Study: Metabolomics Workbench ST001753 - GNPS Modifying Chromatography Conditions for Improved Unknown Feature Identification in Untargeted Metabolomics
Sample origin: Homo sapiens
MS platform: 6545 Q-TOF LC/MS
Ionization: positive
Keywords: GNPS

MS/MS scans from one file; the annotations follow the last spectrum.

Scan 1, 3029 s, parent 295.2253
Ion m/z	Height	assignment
55.053	22	C4H7+
67.055	94	C5H7+
69.070	77	C5H9+
79.055	42	C6H7+
81.069	77	C6H9+
93.070	60	C7H9+
95.049	61	C6H7O+
95.085	100	C7H11+
97.065	34	C6H9O+
99.080	44	C6H11O+
105.069	27	C8H9+
107.087	28
109.102	55	C8H13+
111.080	22	C7H11O+
119.085	23	C9H11+
123.081	37	C8H11O+
125.095	67	C8H13O+
133.103	29
137.095	49	C9H13O+
139.075	26	C8H11O2+
139.110	33	C9H15O+
277.212	57
Scan 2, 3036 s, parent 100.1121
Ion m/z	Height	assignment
41.040	6	C3H5+
44.050	77	C2H6N+
55.055	100	C4H7+
55.935	15
58.029	30
58.066	12	C3H8N+
58.960	4
71.929	98
71.951	21
72.080	45	C4H10N+
72.938	78
83.085	12	C6H11+
100.112	16	C6H14N+ (precursor)
Scan 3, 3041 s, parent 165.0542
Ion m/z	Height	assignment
43.019	12	C2H3O+
55.018	48	C3H3O+
65.039	21	C5H5+
77.038	16	C6H5+
81.070	8	C6H9+
91.054	100	C7H7+
94.024	5
109.024	6
119.050	9	C8H7O+
123.043	6	C7H7O2+
147.043	9	C9H7O2+
Scan 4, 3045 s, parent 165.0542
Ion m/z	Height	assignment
43.018	43	C2H3O+
55.018	100	C3H3O+
55.054	18
65.039	31	C5H5+
67.055	17	C5H7+
77.037	33	C6H5+
79.054	21	C6H7+
81.070	53	C6H9+
91.055	97	C7H7+
93.057	23
93.070	23	C7H9+
95.086	31
105.071	51
109.097	15
119.050	31	C8H7O+
119.083	28
121.102	21
131.075	17
133.034	36
147.042	37
147.089	19
148.036	17
Scan 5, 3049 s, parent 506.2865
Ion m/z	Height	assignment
74.096	4	C4H12N+
86.095	5	C5H12N+
104.107	84	C5H14NO+
146.979	6
323.217	6	C17H32NaO4+
330.012	7
331.007	8
447.210	100	C19H37NaO8P+
506.284	37	C22H46NNaO8P+ (precursor)
Scan 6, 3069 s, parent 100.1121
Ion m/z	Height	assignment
41.039	10	C3H5+
43.019	6
44.050	100	C2H6N+
55.055	49	C4H7+
55.935	17
56.049	4	C3H6N+
57.033	4
58.029	16
69.034	6
71.930	73
71.952	9
72.081	9	C4H10N+
72.937	40
82.064	4
83.086	11	C6H11+
100.112	21	C6H14N+ (precursor)
Scan 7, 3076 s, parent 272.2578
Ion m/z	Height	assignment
43.055	7	C3H7+
52.948	5
57.070	8	C4H9+
70.066	7	C4H8N+
86.060	18	C4H8NO+
95.085	7	C7H11+
100.076	16	C5H10NO+
109.099	4
118.086	10	C5H12NO2+
156.885	4
164.874	21
212.240	4
214.131	4
226.164	7
254.247	100	C16H32NO+
255.247	9
272.256	32	C16H34NO2+ (precursor)
Scan 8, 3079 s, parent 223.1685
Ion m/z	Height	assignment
41.040	18	C3H5+
43.018	30	C2H3O+
43.055	77	C3H7+
55.054	35	C4H7+
57.070	21	C4H9+
67.055	100	C5H7+
71.086	40	C5H11+
79.056	35
81.070	72	C6H9+
83.048	18	C5H7O+
83.085	18	C6H11+
91.054	23	C7H7+
93.070	19	C7H9+
95.086	22	C7H11+
99.080	23	C6H11O+
107.049	46	C7H7O+
107.085	32	C8H11+
109.100	30	C8H13+
135.080	43	C9H11O+
135.117	18	C10H15+
153.053	17
162.905	18

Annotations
1 (295.2253): Composition C18H31O3+; not identified further. (p = 1.00)
2 (100.1121): C6H14N+; most likely C6H13N as [M+H]+. No structure assigned. (p = 0.97).
Structure candidates for C6H13N [M+H]+, most likely first: CC1CCCCN1: 23% | 4-Methylpiperidine, CC1CCNCC1: 6% | Hexamethyleneimine, C1CCCNCC1: 5% | Cyclohexylamine, NC1CCCCC1: 5% | other: 61%
3 (165.0542): Composition C9H9O3+; not identified further.
4 (165.0542): Composition C9H9O3+; not identified further. (p = 1.00)
5 (506.2865): C22H46NNaO8P+ fits the precursor and fragments; [M+Na]+ of C22H46NO8P. Structure not assigned.
6 (100.1121): C6H14N+; most likely C6H13N as [M+H]+. No structure assigned. (p = 0.97).
Structure candidates for C6H13N [M+H]+, most likely first: CC1CCCCN1: 23% | 4-Methylpiperidine, CC1CCNCC1: 6% | Hexamethyleneimine, C1CCCNCC1: 5% | Cyclohexylamine, NC1CCCCC1: 5% | other: 61%
7 (272.2578): C16H34NO2+; most likely C16H33NO2 as [M+H]+. No structure assigned. (p = 0.79)
8 (223.1685): Composition C14H23O2+; not identified further. (p = 0.99)
